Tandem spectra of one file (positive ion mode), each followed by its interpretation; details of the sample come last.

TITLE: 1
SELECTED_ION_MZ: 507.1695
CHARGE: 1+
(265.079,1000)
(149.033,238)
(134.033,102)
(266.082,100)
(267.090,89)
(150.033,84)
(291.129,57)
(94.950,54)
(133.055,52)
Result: The ion is C20H28N4NaO10+. Class: Pyrimidine nucleosides. It comes off at 1.0 min.
Peaks:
m/z 134.033 C4H5N3NaO+
m/z 149.033 C5H6N2NaO2+

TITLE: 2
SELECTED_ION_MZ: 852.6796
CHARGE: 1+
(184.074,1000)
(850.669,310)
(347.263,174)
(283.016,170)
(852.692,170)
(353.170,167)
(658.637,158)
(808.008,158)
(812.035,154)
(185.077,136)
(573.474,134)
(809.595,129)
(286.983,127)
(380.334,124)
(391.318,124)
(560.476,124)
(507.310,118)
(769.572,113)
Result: Lipid: PC O-42:4 (C50H94NO7P, [M+H]+). It comes off at 8.3 min.
Peaks:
m/z 184.074 C5H15NO4P+
m/z 353.170 C15H30O7P+
m/z 380.334 C27H42N+
m/z 391.318 C25H43O3+
m/z 560.476 C32H67NO4P+
m/z 852.692 precursor

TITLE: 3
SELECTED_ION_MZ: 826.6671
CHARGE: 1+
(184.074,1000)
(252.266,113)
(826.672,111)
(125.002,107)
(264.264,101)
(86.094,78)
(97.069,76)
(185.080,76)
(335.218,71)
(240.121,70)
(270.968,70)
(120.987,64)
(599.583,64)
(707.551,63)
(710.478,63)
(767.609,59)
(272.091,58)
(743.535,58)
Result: Lipid: PC O-40:3 (C48H92NO7P, [M+H]+). Only the total of carbons and double bonds is known. It comes off at 8.7 min.

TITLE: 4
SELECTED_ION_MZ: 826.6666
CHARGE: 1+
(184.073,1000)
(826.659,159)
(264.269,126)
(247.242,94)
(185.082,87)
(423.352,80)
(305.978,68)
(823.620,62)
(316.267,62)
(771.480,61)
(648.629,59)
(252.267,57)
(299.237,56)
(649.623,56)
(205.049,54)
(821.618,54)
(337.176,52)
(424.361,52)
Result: Lipid: PC O-40:3 (C48H92NO7P, [M+H]+). Sum composition; the individual chains are not resolved. It comes off at 9.2 min.
Peaks:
m/z 184.073 C5H15NO4P+
m/z 185.082 C9H13O4+
m/z 205.049 C11H9O4+
m/z 247.242 C18H31+
m/z 252.267 C17H34N+
m/z 264.269 C18H34N+
m/z 299.237 C21H31O+
m/z 337.176 C15H30O6P+
m/z 424.361 C29H46NO+
m/z 648.629 C42H82NO3+
m/z 649.623 C46H81O+
m/z 826.659 precursor

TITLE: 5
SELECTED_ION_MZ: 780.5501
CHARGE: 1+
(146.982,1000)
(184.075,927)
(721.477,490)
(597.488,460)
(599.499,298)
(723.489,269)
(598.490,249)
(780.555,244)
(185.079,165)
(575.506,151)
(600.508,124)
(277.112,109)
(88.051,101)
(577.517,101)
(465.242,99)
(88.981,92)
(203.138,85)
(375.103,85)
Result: The ion is C42H80NNaO8P+. It comes off at 10.1 min.
Peaks:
m/z 146.982 C2H5NaO4P+
m/z 184.075 C12H10NO+
m/z 598.490 C33H70NNaO4P+
m/z 721.477 C39H71NaO8P+ (loss of C3H9N)
m/z 723.489 C39H73NaO8P+ (loss of C3H7N)
m/z 780.555 precursor

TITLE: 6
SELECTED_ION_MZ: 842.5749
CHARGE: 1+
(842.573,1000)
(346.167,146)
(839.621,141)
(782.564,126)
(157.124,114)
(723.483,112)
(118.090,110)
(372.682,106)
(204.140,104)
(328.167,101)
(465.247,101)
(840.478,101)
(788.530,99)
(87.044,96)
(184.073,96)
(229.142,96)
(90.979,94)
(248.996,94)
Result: Precursor ion composition C49H81NO8P+; no structure assigned. It comes off at 11.3 min.
Peaks:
m/z 87.044 C4H7O2+
m/z 184.073 C5H15NO4P+
m/z 204.140 C13H18NO+
m/z 229.142 C12H21O4+
m/z 248.996 C11H6O5P+
m/z 328.167 C16H27NO4P+
m/z 346.167 C19H24NO5+
m/z 842.573 precursor

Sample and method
Species named by the depositors: Homo sapiens
Mass spectrometer: maXis
Preparation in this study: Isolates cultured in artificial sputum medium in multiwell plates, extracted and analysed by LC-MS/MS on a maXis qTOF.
Medium: artificial sputum medium
Material: culture
Title: CF Strains ASM Media
